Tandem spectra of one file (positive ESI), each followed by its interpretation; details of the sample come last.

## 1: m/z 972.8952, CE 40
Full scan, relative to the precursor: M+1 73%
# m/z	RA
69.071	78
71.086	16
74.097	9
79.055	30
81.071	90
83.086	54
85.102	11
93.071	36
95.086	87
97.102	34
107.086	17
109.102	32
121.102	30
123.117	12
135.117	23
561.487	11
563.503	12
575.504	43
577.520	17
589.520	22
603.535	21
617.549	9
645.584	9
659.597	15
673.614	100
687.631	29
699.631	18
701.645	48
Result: Level 3: TG 59:3 | C62H114O6 | [M+NH4]+. Sum composition; the individual chains are not resolved. tR 709 s.
Fragment ions: 69.071 C5H9+ | 71.086 C5H11+ | 74.097 C4H12N+ | 79.055 C6H7+ | 81.071 C6H9+ | 83.086 C6H11+ | 85.102 C6H13+ | 93.071 C7H9+ | 95.086 C7H11+ | 97.102 C7H13+ | 107.086 C8H11+ | 109.102 C8H13+ | 121.102 C9H13+ | 123.117 C9H15+ | 135.117 C10H15+ | 645.584 C42H77O4+ | 687.631 C45H83O4+ | 699.631 C46H83O4+

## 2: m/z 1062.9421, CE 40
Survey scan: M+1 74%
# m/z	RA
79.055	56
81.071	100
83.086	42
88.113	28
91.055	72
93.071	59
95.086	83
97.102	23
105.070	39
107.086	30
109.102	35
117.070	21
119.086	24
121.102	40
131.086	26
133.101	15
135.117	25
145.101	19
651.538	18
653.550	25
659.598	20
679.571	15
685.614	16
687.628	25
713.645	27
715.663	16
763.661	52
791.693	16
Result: Composition C69H124NO6+; not identified further. Class: Glycerolipids. tR 711 s.
Fragment ions: 79.055 C6H7+ | 81.071 C6H9+ | 83.086 C6H11+ | 91.055 C7H7+ | 93.071 C7H9+ | 95.086 C7H11+ | 97.102 C7H13+ | 105.070 C8H9+ | 107.086 C8H11+ | 109.102 C8H13+ | 117.070 C9H9+ | 119.086 C9H11+ | 121.102 C9H13+ | 131.086 C10H11+ | 133.101 C10H13+ | 135.117 C10H15+ | 145.101 C11H13+ | 651.538 C43H71O4+ | 679.571 C45H75O4+ | 715.663 C47H87O4+

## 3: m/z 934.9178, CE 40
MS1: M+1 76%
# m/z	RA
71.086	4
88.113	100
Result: Unknown. tR 712 s.

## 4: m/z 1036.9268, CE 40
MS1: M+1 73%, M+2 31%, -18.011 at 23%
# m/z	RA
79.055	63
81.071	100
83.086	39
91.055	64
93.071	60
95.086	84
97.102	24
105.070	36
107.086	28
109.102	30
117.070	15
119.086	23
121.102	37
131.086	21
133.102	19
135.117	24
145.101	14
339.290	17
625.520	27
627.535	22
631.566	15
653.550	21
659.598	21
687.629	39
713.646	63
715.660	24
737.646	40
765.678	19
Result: Best ion formula, uncertain: C67H122NO6+. tR 712 s.
Fragment ions: 79.055 C6H7+ | 81.071 C6H9+ | 83.086 C6H11+ | 91.055 C7H7+ | 93.071 C7H9+ | 95.086 C7H11+ | 97.102 C7H13+ | 105.070 C8H9+ | 107.086 C8H11+ | 109.102 C8H13+ | 117.070 C9H9+ | 119.086 C9H11+ | 121.102 C9H13+ | 131.086 C10H11+ | 133.102 C10H13+ | 135.117 C10H15+ | 145.101 C11H13+ | 765.678 C51H89O4+

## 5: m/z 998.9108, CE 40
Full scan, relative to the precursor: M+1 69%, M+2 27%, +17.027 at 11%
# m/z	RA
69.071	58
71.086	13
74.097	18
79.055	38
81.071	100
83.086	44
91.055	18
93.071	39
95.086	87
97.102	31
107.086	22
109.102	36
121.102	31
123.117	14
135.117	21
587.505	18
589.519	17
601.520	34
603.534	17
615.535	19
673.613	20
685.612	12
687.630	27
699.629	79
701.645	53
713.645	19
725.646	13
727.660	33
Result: Composition C64H120NO6+; not identified further. Class: Glycerolipids. tR 713 s.
Fragment ions: 69.071 C5H9+ | 71.086 C5H11+ | 79.055 C6H7+ | 81.071 C6H9+ | 83.086 C6H11+ | 91.055 C7H7+ | 93.071 C7H9+ | 95.086 C7H11+ | 97.102 C7H13+ | 107.086 C8H11+ | 109.102 C8H13+ | 121.102 C9H13+ | 123.117 C9H15+ | 135.117 C10H15+ | 725.646 C48H85O4+

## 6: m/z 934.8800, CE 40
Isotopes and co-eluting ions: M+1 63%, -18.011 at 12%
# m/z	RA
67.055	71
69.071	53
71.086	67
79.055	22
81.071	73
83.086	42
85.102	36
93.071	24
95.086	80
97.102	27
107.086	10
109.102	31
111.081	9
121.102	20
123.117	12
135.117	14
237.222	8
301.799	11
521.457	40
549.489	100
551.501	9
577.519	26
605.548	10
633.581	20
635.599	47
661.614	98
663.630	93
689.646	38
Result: Level 3: TG 56:1 | C59H112O6 | [M+NH4]+. tR 718 s.
Fragment ions: 67.055 C5H7+ | 69.071 C5H9+ | 71.086 C5H11+ | 79.055 C6H7+ | 81.071 C6H9+ | 83.086 C6H11+ | 85.102 C6H13+ | 93.071 C7H9+ | 95.086 C7H11+ | 97.102 C7H13+ | 107.086 C8H11+ | 109.102 C8H13+ | 111.081 C7H11O+ | 121.102 C9H13+ | 123.117 C9H15+ | 135.117 C10H15+ | 237.222 C16H29O+

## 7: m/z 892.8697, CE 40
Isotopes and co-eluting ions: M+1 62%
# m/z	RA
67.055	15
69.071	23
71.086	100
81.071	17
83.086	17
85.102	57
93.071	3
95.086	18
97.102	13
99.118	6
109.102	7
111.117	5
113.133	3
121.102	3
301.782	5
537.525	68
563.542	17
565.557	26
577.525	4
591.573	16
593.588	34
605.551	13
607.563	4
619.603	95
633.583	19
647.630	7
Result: Best ion formula, uncertain: C57H114NO5+. tR 720 s.
Fragment ions: 67.055 C5H7+ | 69.071 C5H9+ | 71.086 C5H11+ | 81.071 C6H9+ | 83.086 C6H11+ | 85.102 C6H13+ | 95.086 C7H11+ | 97.102 C7H13+ | 99.118 C7H15+ | 109.102 C8H13+ | 111.117 C8H15+ | 563.542 C37H71O3+ | 591.573 C39H75O3+

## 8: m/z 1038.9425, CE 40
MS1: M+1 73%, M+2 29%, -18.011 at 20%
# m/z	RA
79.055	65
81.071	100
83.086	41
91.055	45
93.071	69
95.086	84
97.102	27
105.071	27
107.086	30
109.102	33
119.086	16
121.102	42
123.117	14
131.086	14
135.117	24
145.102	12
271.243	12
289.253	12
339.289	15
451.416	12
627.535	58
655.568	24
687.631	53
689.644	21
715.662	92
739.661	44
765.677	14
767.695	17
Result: Best ion formula, uncertain: C67H124NO6+. tR 721 s.
Fragment ions: 79.055 C6H7+ | 81.071 C6H9+ | 83.086 C6H11+ | 91.055 C7H7+ | 93.071 C7H9+ | 95.086 C7H11+ | 97.102 C7H13+ | 105.071 C8H9+ | 107.086 C8H11+ | 109.102 C8H13+ | 119.086 C9H11+ | 121.102 C9H13+ | 123.117 C9H15+ | 131.086 C10H11+ | 135.117 C10H15+ | 145.102 C11H13+ | 271.243 C20H31+ | 289.253 C20H33O+ | 451.416 C29H55O3+ | 687.631 C45H83O4+ | 767.695 C51H91O4+

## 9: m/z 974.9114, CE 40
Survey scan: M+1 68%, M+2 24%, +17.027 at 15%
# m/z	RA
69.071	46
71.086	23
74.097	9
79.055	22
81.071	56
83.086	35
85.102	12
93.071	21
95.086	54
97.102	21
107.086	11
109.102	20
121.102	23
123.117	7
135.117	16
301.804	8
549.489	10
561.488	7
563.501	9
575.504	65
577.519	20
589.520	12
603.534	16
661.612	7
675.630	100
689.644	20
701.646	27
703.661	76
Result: triacylglycerol; TG 59:2; C62H116O6; [M+NH4]+. tR 722 s.
Fragment ions: 69.071 C5H9+ | 71.086 C5H11+ | 74.097 C4H12N+ | 79.055 C6H7+ | 81.071 C6H9+ | 83.086 C6H11+ | 85.102 C6H13+ | 93.071 C7H9+ | 95.086 C7H11+ | 97.102 C7H13+ | 107.086 C8H11+ | 109.102 C8H13+ | 121.102 C9H13+ | 123.117 C9H15+ | 135.117 C10H15+

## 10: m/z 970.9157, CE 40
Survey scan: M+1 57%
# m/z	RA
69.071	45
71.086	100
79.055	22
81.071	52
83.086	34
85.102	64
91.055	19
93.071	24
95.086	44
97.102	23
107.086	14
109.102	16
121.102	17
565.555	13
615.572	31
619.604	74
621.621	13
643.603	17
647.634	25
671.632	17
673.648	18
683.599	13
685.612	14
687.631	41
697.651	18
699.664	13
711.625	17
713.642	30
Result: Composition C63H120NO5+; not identified further. Another ion of the same compound would help confirm this. tR 724 s.
Fragment ions: 69.071 C5H9+ | 71.086 C5H11+ | 79.055 C6H7+ | 81.071 C6H9+ | 83.086 C6H11+ | 85.102 C6H13+ | 91.055 C7H7+ | 93.071 C7H9+ | 95.086 C7H11+ | 97.102 C7H13+ | 107.086 C8H11+ | 109.102 C8H13+ | 121.102 C9H13+ | 621.621 C41H81O3+ | 687.631 C45H83O4+ | 697.651 C47H85O3+

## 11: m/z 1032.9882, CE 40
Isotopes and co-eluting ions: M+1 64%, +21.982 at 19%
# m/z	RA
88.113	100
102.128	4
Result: Unassigned. tR 724 s.

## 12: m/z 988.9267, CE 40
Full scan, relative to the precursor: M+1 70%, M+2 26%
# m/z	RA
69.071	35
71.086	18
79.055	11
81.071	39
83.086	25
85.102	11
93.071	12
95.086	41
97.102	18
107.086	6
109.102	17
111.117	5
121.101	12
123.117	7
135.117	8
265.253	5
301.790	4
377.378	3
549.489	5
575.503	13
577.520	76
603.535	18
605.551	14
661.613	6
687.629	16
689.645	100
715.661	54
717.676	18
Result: Lipid: TG 60:2 (C63H118O6, [M+NH4]+). Sum composition; the individual chains are not resolved. tR 724 s.
Fragment ions: 69.071 C5H9+ | 71.086 C5H11+ | 79.055 C6H7+ | 81.071 C6H9+ | 83.086 C6H11+ | 85.102 C6H13+ | 93.071 C7H9+ | 95.086 C7H11+ | 97.102 C7H13+ | 107.086 C8H11+ | 109.102 C8H13+ | 111.117 C8H15+ | 121.101 C9H13+ | 123.117 C9H15+ | 135.117 C10H15+ | 265.253 C18H33O+

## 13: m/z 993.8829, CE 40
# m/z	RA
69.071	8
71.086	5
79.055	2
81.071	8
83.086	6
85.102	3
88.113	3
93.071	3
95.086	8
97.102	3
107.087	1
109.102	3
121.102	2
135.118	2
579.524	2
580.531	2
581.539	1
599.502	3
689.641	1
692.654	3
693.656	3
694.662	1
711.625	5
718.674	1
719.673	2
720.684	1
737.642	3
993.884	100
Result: Best ion formula, uncertain: C63H118NaO6+. tR 725 s.
Fragment ions: 69.071 C5H9+ | 71.086 C5H11+ | 79.055 C6H7+ | 81.071 C6H9+ | 83.086 C6H11+ | 85.102 C6H13+ | 93.071 C7H9+ | 95.086 C7H11+ | 97.102 C7H13+ | 107.087 C8H11+ | 109.102 C8H13+ | 121.102 C9H13+ | 135.118 C10H15+ | 693.656 C46H86NaO2+ | 719.673 C48H88NaO2+ | 993.884 precursor

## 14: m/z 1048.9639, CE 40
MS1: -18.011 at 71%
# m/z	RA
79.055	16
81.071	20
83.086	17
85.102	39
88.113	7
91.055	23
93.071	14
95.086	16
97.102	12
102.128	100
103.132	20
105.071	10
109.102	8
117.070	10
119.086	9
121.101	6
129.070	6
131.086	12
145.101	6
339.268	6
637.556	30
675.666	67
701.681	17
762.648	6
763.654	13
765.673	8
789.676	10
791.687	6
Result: Composition C69H126NO5+; not identified further. Class: Glycerolipids. tR 726 s.
Fragment ions: 79.055 C6H7+ | 81.071 C6H9+ | 83.086 C6H11+ | 85.102 C6H13+ | 91.055 C7H7+ | 93.071 C7H9+ | 95.086 C7H11+ | 97.102 C7H13+ | 105.071 C8H9+ | 109.102 C8H13+ | 117.070 C9H9+ | 119.086 C9H11+ | 121.101 C9H13+ | 129.070 C10H9+ | 131.086 C10H11+ | 145.101 C11H13+ | 763.654 C50H85NO4+•

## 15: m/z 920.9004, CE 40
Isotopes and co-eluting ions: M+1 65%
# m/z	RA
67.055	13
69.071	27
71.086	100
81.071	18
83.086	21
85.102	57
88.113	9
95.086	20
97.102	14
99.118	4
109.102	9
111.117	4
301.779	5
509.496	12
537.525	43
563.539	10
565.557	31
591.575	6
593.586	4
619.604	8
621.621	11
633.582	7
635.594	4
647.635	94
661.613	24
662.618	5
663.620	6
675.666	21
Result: Likely formula C59H114O5 ([M+NH4]+, ion C59H118NO5+). Class: Glycerolipids. tR 726 s.
Fragment ions: 67.055 C5H7+ | 69.071 C5H9+ | 71.086 C5H11+ | 81.071 C6H9+ | 83.086 C6H11+ | 85.102 C6H13+ | 95.086 C7H11+ | 97.102 C7H13+ | 109.102 C8H13+ | 111.117 C8H15+ | 509.496 C33H65O3+ | 591.575 C39H75O3+ | 619.604 C41H79O3+ | 621.621 C41H81O3+

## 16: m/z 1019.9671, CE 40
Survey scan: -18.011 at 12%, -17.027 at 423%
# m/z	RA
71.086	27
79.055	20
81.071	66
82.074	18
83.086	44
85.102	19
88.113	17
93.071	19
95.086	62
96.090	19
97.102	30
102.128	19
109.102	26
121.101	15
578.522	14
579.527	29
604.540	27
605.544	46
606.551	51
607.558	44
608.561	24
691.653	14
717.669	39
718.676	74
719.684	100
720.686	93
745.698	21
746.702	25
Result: Composition C64H127N2O6+; not identified further. Another ion of the same compound would help confirm this. tR 729 s.
Fragment ions: 71.086 C5H11+ | 79.055 C6H7+ | 81.071 C6H9+ | 83.086 C6H11+ | 85.102 C6H13+ | 88.113 C5H14N+ | 93.071 C7H9+ | 95.086 C7H11+ | 97.102 C7H13+ | 102.128 C6H16N+ | 109.102 C8H13+ | 121.101 C9H13+ | 606.551 C38H72NO4+ | 717.669 C46H87NO4+• | 718.676 C46H88NO4+ | 745.698 C48H91NO4+•

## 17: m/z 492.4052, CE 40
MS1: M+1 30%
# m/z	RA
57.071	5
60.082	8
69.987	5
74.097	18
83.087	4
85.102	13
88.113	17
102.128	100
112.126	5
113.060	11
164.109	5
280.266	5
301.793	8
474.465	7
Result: Best ion formula, uncertain: C30H54NO4+. tR 740 s.
Fragment ions: 57.071 C4H9+ | 83.087 C6H11+ | 85.102 C6H13+ | 113.060 C6H9O2+ | 280.266 C18H34NO+

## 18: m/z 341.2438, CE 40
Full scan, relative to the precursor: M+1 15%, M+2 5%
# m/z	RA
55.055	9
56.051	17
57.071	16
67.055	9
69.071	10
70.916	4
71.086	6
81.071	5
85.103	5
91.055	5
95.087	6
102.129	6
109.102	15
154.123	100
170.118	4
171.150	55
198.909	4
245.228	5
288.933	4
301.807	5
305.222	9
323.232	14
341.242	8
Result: Composition C18H33N2O4+; not identified further. tR 745 s.
Fragment ions: 55.055 C4H7+ | 56.051 C3H6N+ | 57.071 C4H9+ | 67.055 C5H7+ | 69.071 C5H9+ | 71.086 C5H11+ | 81.071 C6H9+ | 85.103 C6H13+ | 91.055 C7H7+ | 95.087 C7H11+ | 102.129 C6H16N+ | 109.102 C8H13+ | 154.123 C9H16NO+ | 171.150 C9H19N2O+ | 341.242 precursor

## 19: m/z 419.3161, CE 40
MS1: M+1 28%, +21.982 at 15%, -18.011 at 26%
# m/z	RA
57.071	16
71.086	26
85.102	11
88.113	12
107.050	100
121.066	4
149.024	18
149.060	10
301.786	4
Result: Likely formula C26H42O4 ([M+H]+, ion C26H43O4+). tR 749 s.
Fragment ions: 57.071 C4H9+ | 71.086 C5H11+ | 85.102 C6H13+ | 107.050 C7H7O+ | 149.024 C8H5O3+ | 149.060 C9H9O2+

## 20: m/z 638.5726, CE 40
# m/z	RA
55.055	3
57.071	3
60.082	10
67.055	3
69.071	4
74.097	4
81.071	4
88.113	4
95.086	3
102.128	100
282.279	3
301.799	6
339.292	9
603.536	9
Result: Composition C39H76NO5+; not identified further. Class: Glycerolipids. tR 751 s.
Fragment ions: 69.071 C5H9+ | 81.071 C6H9+ | 339.292 C21H39O3+

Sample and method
Organism or sample type: Homo sapiens
Mass spectrometer: Thermo Q Exactive HF hybrid Orbitrap
Study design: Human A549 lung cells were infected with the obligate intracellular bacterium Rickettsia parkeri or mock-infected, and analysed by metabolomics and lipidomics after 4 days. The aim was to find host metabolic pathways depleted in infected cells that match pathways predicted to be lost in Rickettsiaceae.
Treatment: mock infection (DMEM only)
Material: A549 cells
Time: 4 days
Strain: A549
Data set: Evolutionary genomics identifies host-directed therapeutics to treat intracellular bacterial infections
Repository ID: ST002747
